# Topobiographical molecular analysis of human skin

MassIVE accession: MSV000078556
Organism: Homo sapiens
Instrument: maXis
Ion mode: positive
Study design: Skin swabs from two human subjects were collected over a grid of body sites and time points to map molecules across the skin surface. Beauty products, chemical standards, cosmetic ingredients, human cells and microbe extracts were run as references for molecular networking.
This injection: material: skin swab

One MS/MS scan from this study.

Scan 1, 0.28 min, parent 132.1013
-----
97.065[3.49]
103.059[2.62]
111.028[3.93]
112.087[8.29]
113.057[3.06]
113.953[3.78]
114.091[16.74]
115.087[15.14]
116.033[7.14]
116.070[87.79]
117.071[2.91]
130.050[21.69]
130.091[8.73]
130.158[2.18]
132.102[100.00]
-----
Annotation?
C6H14NO2+; most likely C6H13NO2 as [M+H]+. No structure assigned.
Fragment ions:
114.091 = C6H12NO+
116.070 = C5H10NO2+
132.102 = C6H14NO2+ (precursor)
Ranked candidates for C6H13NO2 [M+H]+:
Leucine, CC(C)CC(N)C(=O)O (0.12)
Isoleucine, CCC(C)C(N)C(=O)O (0.06)
Aminocaproic acid, NCCCCCC(=O)O (0.05)
none of these (0.77)
